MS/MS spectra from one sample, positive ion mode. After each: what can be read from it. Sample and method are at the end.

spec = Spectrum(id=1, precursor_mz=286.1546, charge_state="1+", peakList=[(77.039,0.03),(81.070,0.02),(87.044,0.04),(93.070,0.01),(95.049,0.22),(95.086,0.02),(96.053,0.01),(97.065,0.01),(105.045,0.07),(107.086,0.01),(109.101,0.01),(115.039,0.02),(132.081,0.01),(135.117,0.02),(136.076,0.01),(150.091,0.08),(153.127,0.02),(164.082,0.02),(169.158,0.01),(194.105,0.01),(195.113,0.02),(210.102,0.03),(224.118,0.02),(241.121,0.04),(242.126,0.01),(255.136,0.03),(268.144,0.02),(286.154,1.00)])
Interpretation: Likely formula C16H19N3O2 ([M+H]+, ion C16H20N3O2+). (p = 0.84). Retention 4.1 min.
Peak assignments: 286.154: C16H20N3O2+ precursor; 268.144: C16H18N3O+ (loss of H2O); 255.136: C15H17N3O+•; 241.121: C14H15N3O+•; 224.118: C14H14N3+ (loss of C2H6O2); 210.102: C13H12N3+ (loss of C3H8O2); 195.113: C10H15N2O2+ (loss of C6H5N); 164.082: C8H10N3O+; 153.127: C10H17O+; 150.091: C9H12NO+; 136.076: C8H10NO+; 135.117: C10H15+; 132.081: C9H10N+; 109.101: C8H13+; 107.086: C8H11+; 105.045: C6H5N2+; 97.065: C6H9O+; 95.086: C7H11+; 95.049: C6H7O+; 93.070: C7H9+; 87.044: C4H7O2+; 81.070: C6H9+; 77.039: C6H5+

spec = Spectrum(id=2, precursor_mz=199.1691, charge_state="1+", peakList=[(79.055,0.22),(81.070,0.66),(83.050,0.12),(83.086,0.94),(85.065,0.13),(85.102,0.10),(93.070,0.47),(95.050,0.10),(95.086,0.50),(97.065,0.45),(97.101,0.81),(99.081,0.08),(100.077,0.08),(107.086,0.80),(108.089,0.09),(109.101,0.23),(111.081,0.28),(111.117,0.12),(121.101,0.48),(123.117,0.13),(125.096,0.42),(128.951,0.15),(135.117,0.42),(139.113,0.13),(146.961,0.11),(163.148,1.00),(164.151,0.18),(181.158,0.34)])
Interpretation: The ion is C12H23O2+. (p = 0.92). Retention 4.1 min.
Peak assignments: 181.158: C12H21O+ (loss of H2O); 163.148: C12H19+ (loss of 2 H2O); 135.117: C10H15+ (loss of C2H8O2); 125.096: C8H13O+ (loss of C4H10O); 123.117: C9H15+ (loss of C3H8O2); 121.101: C9H13+ (loss of C3H10O2); 111.117: C8H15+ (loss of C4H8O2); 111.081: C7H11O+ (loss of C5H12O); 109.101: C8H13+ (loss of C4H10O2); 107.086: C8H11+ (loss of C4H12O2); 99.081: C6H11O+; 97.101: C7H13+; 97.065: C6H9O+; 95.086: C7H11+; 95.050: C6H7O+; 93.070: C7H9+; 85.102: C6H13+; 85.065: C5H9O+; 83.086: C6H11+; 81.070: C6H9+; 79.055: C6H7+

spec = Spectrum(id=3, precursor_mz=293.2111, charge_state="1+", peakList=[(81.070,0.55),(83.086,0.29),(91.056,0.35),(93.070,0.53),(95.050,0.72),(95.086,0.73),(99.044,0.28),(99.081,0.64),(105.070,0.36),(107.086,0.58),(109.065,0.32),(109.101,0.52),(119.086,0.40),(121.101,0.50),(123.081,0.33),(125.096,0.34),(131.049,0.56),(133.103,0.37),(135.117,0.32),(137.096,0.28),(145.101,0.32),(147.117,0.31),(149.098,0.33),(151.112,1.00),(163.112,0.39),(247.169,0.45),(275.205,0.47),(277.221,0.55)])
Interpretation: Unknown. Retention 4.1 min.

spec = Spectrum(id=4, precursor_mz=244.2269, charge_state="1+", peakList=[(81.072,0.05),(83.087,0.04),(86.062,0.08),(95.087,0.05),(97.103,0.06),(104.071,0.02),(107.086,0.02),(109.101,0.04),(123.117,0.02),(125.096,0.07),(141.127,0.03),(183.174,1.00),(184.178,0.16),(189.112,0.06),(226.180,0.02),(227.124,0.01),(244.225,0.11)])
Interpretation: The ion is C14H30NO2+. (p = 0.99). Retention 4.1 min.
Peak assignments: 244.225: C14H30NO2+ precursor; 183.174: C12H23O+ (loss of C2H7NO); 125.096: C8H13O+; 109.101: C8H13+

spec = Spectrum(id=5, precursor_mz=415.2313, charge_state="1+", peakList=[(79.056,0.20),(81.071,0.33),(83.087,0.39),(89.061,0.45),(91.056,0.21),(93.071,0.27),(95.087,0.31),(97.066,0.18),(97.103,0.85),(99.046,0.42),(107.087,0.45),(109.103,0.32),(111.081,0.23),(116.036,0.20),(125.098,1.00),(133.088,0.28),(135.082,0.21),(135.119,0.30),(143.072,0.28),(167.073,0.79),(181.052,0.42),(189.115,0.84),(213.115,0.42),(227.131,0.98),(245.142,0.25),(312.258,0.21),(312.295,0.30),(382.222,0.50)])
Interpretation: Unknown. Retention 4.1 min.

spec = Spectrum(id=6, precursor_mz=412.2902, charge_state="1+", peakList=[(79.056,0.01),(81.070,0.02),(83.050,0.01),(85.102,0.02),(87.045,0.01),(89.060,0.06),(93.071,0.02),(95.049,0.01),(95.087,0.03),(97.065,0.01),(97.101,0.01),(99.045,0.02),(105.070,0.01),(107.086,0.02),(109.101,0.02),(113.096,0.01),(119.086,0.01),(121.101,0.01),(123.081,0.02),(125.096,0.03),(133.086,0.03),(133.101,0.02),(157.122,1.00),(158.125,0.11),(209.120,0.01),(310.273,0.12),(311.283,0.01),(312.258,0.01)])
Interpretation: Likely formula C19H38O8 ([M+NH4]+, ion C19H42NO8+). (p = 0.97). Retention 4.2 min.
Ranked candidates for C19H38O8 [M+NH4]+: CCCCCCC(=O)OCCOCCOCCOCCOCCOCCO (0.35); other (0.65)
Peak assignments: 157.122: C9H17O2+; 89.060: C4H9O2+

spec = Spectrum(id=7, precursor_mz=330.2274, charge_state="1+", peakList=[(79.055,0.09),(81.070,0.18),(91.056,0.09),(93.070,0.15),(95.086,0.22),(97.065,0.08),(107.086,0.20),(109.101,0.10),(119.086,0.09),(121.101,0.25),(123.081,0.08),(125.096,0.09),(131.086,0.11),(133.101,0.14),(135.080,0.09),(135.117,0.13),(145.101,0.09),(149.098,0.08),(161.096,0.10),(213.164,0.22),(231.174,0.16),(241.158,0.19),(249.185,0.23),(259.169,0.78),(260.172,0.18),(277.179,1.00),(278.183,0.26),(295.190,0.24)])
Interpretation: Likely formula C17H28O5 ([M+NH4]+, ion C17H32NO5+). (p = 0.88). Retention 4.2 min.
Peak assignments: 295.190: C17H27O4+ (loss of H2O + NH3); 277.179: C17H25O3+ (loss of 2 H2O + NH3); 259.169: C17H23O2+ (loss of H9NO3); 249.185: C16H25O2+ (loss of CH7NO3); 241.158: C17H21O+ (loss of H11NO4); 231.174: C16H23O+ (loss of CH9NO4); 213.164: C16H21+; 161.096: C11H13O+; 145.101: C11H13+; 135.117: C10H15+; 135.080: C9H11O+; 131.086: C10H11+; 125.096: C8H13O+; 123.081: C8H11O+; 121.101: C9H13+; 119.086: C9H11+; 109.101: C8H13+; 107.086: C8H11+; 97.065: C6H9O+; 95.086: C7H11+; 93.070: C7H9+; 81.070: C6H9+; 79.055: C6H7+

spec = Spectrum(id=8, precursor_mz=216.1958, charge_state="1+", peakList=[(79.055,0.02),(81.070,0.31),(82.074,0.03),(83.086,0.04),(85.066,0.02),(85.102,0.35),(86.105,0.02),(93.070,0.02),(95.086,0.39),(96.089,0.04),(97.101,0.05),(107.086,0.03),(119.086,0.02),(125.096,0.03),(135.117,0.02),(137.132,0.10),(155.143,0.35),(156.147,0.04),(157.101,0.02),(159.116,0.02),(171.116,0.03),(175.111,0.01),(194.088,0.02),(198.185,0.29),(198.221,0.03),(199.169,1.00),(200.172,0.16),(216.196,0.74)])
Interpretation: Likely formula C12H25NO2 ([M+H]+, ion C12H26NO2+). Class: Organonitrogen compounds. (p = 0.99). Retention 4.2 min.
Ranked candidates for C12H25NO2 [M+H]+: NAE 10:0, CCCCCCCCCC(=O)NCCO (0.46); 2-aminoethyl decanoate, CCCCCCCCCC(=O)OCCN (0.06); other (0.48)
Peak assignments: 216.196: C12H26NO2+ precursor; 199.169: C12H23O2+ (loss of NH3); 198.185: C12H24NO+ (loss of H2O); 155.143: C10H19O+ (loss of C2H7NO); 137.132: C10H17+ (loss of C2H9NO2); 97.101: C7H13+; 95.086: C7H11+; 85.102: C6H13+; 83.086: C6H11+; 81.070: C6H9+

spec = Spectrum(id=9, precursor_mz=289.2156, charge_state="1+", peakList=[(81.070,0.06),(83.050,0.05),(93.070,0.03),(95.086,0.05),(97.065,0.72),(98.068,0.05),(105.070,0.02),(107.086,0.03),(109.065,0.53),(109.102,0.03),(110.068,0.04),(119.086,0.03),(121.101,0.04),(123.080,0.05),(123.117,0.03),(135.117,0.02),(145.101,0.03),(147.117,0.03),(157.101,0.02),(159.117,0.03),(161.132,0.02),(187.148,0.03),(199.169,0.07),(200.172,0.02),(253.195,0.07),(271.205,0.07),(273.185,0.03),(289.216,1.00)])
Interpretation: [M+H]+, C19H28O2, CC12CCC(=O)C=C1CCC1C2CCC2(C)C(O)CCC12, Testosterone [level 2]. Retention 4.3 min.
Peak assignments: 289.216: C19H29O2+ precursor; 271.205: C19H27O+ (loss of H2O); 253.195: C19H25+ (loss of 2 H2O); 187.148: C14H19+; 161.132: C12H17+; 159.117: C12H15+; 157.101: C12H13+; 147.117: C11H15+; 145.101: C11H13+; 135.117: C10H15+; 123.080: C8H11O+; 121.101: C9H13+; 119.086: C9H11+; 109.065: C7H9O+; 107.086: C8H11+; 105.070: C8H9+; 97.065: C6H9O+; 95.086: C7H11+; 93.070: C7H9+; 83.050: C5H7O+; 81.070: C6H9+

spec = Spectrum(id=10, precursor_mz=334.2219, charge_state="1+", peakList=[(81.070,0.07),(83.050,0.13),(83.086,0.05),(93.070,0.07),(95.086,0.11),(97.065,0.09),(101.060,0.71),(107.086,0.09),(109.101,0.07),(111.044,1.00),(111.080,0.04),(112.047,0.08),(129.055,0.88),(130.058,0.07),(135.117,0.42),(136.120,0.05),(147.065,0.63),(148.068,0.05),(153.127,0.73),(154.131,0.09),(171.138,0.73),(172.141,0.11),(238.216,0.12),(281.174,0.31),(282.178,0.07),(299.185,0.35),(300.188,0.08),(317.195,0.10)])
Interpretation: Likely formula C16H28O6 ([M+NH4]+, ion C16H32NO6+). (p = 0.99). Retention 4.3 min.
Ranked candidates for C16H28O6 [M+NH4]+: O=C(O)CCCCCCCCCOC(=O)CCCCC(=O)O (in silico) (0.17); other (0.83)
Peak assignments: 317.195: C16H29O6+ (loss of NH3); 299.185: C16H27O5+ (loss of H2O + NH3); 281.174: C16H25O4+ (loss of 2 H2O + NH3); 238.216: C15H28NO+ (loss of CH4O5); 171.138: C10H19O2+; 153.127: C10H17O+; 147.065: C6H11O4+; 135.117: C10H15+; 129.055: C6H9O3+; 111.080: C7H11O+; 111.044: C6H7O2+; 109.101: C8H13+; 107.086: C8H11+; 101.060: C5H9O2+; 97.065: C6H9O+; 95.086: C7H11+; 93.070: C7H9+; 83.086: C6H11+; 83.050: C5H7O+; 81.070: C6H9+

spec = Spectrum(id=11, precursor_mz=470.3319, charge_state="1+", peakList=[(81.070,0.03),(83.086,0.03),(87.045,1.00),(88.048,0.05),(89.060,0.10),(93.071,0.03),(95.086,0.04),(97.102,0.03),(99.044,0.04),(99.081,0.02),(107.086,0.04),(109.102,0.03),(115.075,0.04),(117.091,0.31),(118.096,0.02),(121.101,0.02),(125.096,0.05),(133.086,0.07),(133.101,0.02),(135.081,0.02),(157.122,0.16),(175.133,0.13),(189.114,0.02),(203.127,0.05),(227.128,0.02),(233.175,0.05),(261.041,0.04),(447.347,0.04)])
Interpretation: Likely formula C22H44O9 ([M+NH4]+, ion C22H48NO9+). Class: Organooxygen compounds. (p = 0.92). Retention 4.3 min.
Peak assignments: 233.175: C12H25O4+; 203.127: C10H19O4+; 175.133: C9H19O3+; 157.122: C9H17O2+; 125.096: C8H13O+; 117.091: C6H13O2+; 95.086: C7H11+; 89.060: C4H9O2+; 87.045: C4H7O2+

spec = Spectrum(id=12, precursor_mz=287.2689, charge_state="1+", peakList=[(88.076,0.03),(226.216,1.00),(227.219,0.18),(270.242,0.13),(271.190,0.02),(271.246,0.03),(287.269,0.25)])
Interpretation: Likely formula C16H34N2O2 ([M+H]+, ion C16H35N2O2+). (p = 0.99). Retention 4.3 min.
Ranked candidates for C16H34N2O2 [M+H]+: N-[2-(2-hydroxyethylamino)ethyl]dodecanamide, CCCCCCCCCCCC(=O)NCCNCCO (0.47); N-(2-aminoethyl)-N-(2-hydroxyethyl)dodecanamide, CCCCCCCCCCCC(=O)N(CCN)CCO (0.05); other (0.48)
Peak assignments: 287.269: C16H35N2O2+ precursor; 270.242: C16H32NO2+ (loss of NH3); 226.216: C14H28NO+ (loss of C2H7NO)

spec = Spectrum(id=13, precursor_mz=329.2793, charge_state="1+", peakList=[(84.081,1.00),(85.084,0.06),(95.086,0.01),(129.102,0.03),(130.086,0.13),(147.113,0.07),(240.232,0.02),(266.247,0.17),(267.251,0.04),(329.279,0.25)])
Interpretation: Putatively Lauroyl Lysine (C18H36N2O3, [M+H]+): CCCCCCCCCCCC(=O)NCCCCC(N)C(=O)O Ambiguous: Lys-C12:0 fits too. (Carboxylic acids and derivatives). Retention 4.3 min.
Peak assignments: 329.279: C18H37N2O3+ precursor; 266.247: C17H32NO+ (loss of CH5NO2); 147.113: C6H15N2O2+; 130.086: C6H12NO2+; 129.102: C6H13N2O+; 84.081: C5H10N+

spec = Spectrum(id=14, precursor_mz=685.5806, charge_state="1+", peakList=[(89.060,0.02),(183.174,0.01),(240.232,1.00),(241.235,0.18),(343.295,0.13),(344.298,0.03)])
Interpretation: The ion is C38H77N4O6+. (p = 0.97). Retention 4.3 min.
Ranked candidates for C19H38N2O3 [2M+H]+: Lauramidopropyl betaine, CCCCCCCCCCCC(=O)NCCC[N+](C)(C)CC(=O)[O-] (0.30); other (0.70)
Peak assignments: 343.295: C19H39N2O3+; 240.232: C15H30NO+

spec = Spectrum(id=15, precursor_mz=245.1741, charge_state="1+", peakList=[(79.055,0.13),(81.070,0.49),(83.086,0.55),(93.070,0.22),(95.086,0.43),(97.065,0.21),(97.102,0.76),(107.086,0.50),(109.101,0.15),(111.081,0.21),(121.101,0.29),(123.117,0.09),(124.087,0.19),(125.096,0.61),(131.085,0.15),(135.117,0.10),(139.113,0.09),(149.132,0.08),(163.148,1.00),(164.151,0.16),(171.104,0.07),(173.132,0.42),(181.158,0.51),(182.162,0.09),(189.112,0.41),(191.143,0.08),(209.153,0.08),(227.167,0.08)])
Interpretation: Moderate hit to Brassylic acid, O=C(O)CCCCCCCCCCCC(=O)O; C13H24O4 as [M+H]+. The formula is firmer than the structure. The spectrum does not place double bonds or branches. Retention 4.3 min.
Peak assignments: 209.153: C13H21O2+ (loss of 2 H2O); 191.143: C13H19O+ (loss of 3 H2O); 181.158: C12H21O+ (loss of CH2O2 + H2O); 173.132: C13H17+ (loss of H8O4); 163.148: C12H19+ (loss of CH6O4); 149.132: C11H17+ (loss of C2H8O4); 135.117: C10H15+; 131.085: C10H11+; 125.096: C8H13O+; 123.117: C9H15+; 121.101: C9H13+; 111.081: C7H11O+; 109.101: C8H13+; 107.086: C8H11+; 97.102: C7H13+; 97.065: C6H9O+; 95.086: C7H11+; 93.070: C7H9+; 83.086: C6H11+; 81.070: C6H9+; 79.055: C6H7+

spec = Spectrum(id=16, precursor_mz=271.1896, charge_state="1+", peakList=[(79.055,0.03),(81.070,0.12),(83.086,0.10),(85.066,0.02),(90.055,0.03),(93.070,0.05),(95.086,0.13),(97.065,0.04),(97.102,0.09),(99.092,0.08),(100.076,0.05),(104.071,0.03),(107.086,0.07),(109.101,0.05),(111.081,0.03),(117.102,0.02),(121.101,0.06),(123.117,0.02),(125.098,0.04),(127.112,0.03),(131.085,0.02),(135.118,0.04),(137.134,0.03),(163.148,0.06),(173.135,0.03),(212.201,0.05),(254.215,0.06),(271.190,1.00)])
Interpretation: The ion is C15H27O4+. (p = 1.00). Retention 4.4 min.
Ranked candidates: Ethylene brassylate, O=C1CCCCCCCCCCCC(=O)OCCO1 as [M+H]+ (0.30); 13-(2-hydroxyethoxy)-13-oxotridecanoic acid, O=C(O)CCCCCCCCCCCC(=O)OCCO as [M+H-H2O]+ (in silico) (0.06); other (0.64)
Peak assignments: 271.190: C15H27O4+ precursor; 163.148: C12H19+; 131.085: C10H11+; 127.112: C8H15O+; 123.117: C9H15+; 121.101: C9H13+; 111.081: C7H11O+; 109.101: C8H13+; 107.086: C8H11+; 97.102: C7H13+; 97.065: C6H9O+; 95.086: C7H11+; 93.070: C7H9+; 83.086: C6H11+; 81.070: C6H9+; 79.055: C6H7+

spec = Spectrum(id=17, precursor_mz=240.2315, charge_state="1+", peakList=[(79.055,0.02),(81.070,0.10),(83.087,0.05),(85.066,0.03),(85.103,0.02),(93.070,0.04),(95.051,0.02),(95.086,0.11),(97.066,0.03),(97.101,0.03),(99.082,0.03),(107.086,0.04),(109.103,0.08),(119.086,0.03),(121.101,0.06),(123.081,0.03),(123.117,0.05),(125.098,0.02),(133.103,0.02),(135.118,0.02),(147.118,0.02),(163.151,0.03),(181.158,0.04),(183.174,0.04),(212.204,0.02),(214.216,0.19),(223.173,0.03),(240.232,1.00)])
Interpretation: The ion is C15H30NO+. (p = 0.97). Retention 4.4 min.
Peak assignments: 240.232: C15H30NO+ precursor; 214.216: C13H28NO+ (loss of C2H2); 183.174: C12H23O+ (loss of C3H7N); 181.158: C12H21O+ (loss of C3H9N); 123.117: C9H15+; 123.081: C8H11O+; 121.101: C9H13+; 119.086: C9H11+; 107.086: C8H11+; 97.101: C7H13+; 95.086: C7H11+; 93.070: C7H9+; 81.070: C6H9+

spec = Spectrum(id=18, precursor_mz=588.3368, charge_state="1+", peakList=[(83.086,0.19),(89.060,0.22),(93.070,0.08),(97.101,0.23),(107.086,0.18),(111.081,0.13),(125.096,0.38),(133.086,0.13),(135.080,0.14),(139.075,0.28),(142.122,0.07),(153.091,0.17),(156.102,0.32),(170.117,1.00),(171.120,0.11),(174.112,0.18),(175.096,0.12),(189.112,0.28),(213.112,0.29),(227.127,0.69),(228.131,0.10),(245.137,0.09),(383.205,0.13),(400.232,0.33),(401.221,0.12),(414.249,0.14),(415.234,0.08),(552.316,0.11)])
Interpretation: Tentative composition C29H50NO11+. (p = 0.59). Retention 4.4 min.
Peak assignments: 552.316: C29H46NO9+ (loss of 2 H2O); 415.234: C21H35O8+; 414.249: C21H36NO7+; 400.232: C20H34NO7+; 245.137: C12H21O5+; 227.127: C12H19O4+; 213.112: C11H17O4+; 189.112: C9H17O4+; 175.096: C8H15O4+; 174.112: C8H16NO3+; 170.117: C9H16NO2+; 156.102: C8H14NO2+; 153.091: C9H13O2+; 142.122: C8H16NO+; 139.075: C8H11O2+; 135.080: C9H11O+; 125.096: C8H13O+; 111.081: C7H11O+; 107.086: C8H11+; 97.101: C7H13+; 93.070: C7H9+; 89.060: C4H9O2+; 83.086: C6H11+

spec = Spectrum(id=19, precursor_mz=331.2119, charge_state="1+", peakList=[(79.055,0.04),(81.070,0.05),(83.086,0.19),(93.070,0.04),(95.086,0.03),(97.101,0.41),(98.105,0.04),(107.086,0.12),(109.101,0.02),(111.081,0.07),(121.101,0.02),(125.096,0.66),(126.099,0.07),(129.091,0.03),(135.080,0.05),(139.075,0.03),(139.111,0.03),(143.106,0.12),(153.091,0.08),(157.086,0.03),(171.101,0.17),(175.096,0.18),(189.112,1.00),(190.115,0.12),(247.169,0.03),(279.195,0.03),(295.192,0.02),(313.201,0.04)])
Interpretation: Likely formula C17H30O6 ([M+H]+, ion C17H31O6+). (p = 0.96). Retention 4.5 min.
Ranked candidates for C17H30O6 [M+H]+: O=C(O)CCCCCCCOC(=O)CCCCCCCC(=O)O (in silico) (0.10); other (0.90)
Peak assignments: 313.201: C17H29O5+ (loss of H2O); 189.112: C9H17O4+; 175.096: C8H15O4+; 171.101: C9H15O3+; 153.091: C9H13O2+; 143.106: C8H15O2+; 135.080: C9H11O+; 125.096: C8H13O+; 111.081: C7H11O+; 107.086: C8H11+; 97.101: C7H13+; 83.086: C6H11+; 81.070: C6H9+

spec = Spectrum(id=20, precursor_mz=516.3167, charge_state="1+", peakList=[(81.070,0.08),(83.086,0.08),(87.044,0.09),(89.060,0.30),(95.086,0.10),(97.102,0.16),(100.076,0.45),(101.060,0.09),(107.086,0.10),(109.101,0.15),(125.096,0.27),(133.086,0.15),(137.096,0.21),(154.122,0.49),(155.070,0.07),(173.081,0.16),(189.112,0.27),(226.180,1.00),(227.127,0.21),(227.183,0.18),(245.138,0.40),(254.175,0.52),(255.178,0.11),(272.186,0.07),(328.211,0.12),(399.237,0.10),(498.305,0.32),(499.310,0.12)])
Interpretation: Best formula C26H45NO9 as [M+H]+; not identified further. Retention 4.5 min.
Peak assignments: 498.305: C26H44NO8+ (loss of H2O); 399.237: C21H35O7+; 328.211: C17H30NO5+; 272.186: C14H26NO4+; 254.175: C14H24NO3+; 245.138: C12H21O5+; 227.127: C12H19O4+; 226.180: C13H24NO2+; 189.112: C9H17O4+; 173.081: C8H13O4+; 155.070: C8H11O3+; 154.122: C9H16NO+; 137.096: C9H13O+; 125.096: C8H13O+; 109.101: C8H13+; 107.086: C8H11+; 101.060: C5H9O2+; 100.076: C5H10NO+; 97.102: C7H13+; 95.086: C7H11+; 89.060: C4H9O2+; 87.044: C4H7O2+; 83.086: C6H11+; 81.070: C6H9+

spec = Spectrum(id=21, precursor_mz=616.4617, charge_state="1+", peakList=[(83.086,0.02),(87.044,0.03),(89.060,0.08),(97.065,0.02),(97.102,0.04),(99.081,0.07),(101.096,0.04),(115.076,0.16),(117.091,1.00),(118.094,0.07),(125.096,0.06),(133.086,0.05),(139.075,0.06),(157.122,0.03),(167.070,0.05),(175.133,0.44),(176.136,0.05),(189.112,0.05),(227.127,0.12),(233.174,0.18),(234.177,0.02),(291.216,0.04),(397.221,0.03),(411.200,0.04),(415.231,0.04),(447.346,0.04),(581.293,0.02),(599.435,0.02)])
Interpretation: PPG (10), CC(O)COC(C)COC(C)COC(C)COC(C)COC(C)COC(C)COC(C)COC(C)COC(C)CO or a close isomer (C30H62O11, [M+NH4]+). Class: Organooxygen compounds. (p = 0.91). Retention 4.5 min.
Ranked candidates for C30H62O11 [M+NH4]+: PPG (10), CC(O)COC(C)COC(C)COC(C)COC(C)COC(C)COC(C)COC(C)COC(C)COC(C)CO (0.46); CC(O)COC(C)COC(C)COC(C)COC(C)COCC(C)OCC(C)OCC(C)OCC(C)OCC(C)O (0.10); other (0.44)
Peak assignments: 233.174: C12H25O4+; 227.127: C12H19O4+; 189.112: C9H17O4+; 175.133: C9H19O3+; 167.070: C9H11O3+; 139.075: C8H11O2+; 125.096: C8H13O+; 117.091: C6H13O2+; 115.076: C6H11O2+; 101.096: C6H13O+; 99.081: C6H11O+; 97.102: C7H13+; 89.060: C4H9O2+

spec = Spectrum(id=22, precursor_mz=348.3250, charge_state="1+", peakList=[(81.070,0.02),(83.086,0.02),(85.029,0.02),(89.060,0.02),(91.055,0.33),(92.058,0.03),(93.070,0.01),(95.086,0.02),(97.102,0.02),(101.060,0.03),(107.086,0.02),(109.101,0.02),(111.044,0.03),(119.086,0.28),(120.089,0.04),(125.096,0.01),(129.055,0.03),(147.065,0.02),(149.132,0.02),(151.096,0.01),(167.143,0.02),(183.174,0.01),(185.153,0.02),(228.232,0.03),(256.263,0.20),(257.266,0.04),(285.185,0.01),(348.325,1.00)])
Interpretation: The ion is C23H42NO+. (p = 0.99). Retention 4.6 min.
Peak assignments: 348.325: C23H42NO+ precursor; 256.263: C16H34NO+ (loss of C7H8); 228.232: C14H30NO+; 167.143: C11H19O+; 149.132: C11H17+; 125.096: C8H13O+; 119.086: C9H11+; 109.101: C8H13+; 107.086: C8H11+; 97.102: C7H13+; 95.086: C7H11+; 91.055: C7H7+; 83.086: C6H11+; 81.070: C6H9+

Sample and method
Source given for the study: environmental samples
Instrument: Q Exactive
Setting: roommates apartment
Material: surface swab
Extract: 50% ethanol swab
Title: MS Human Habitat Group 4
Keywords: Room, floor, furniture, environment
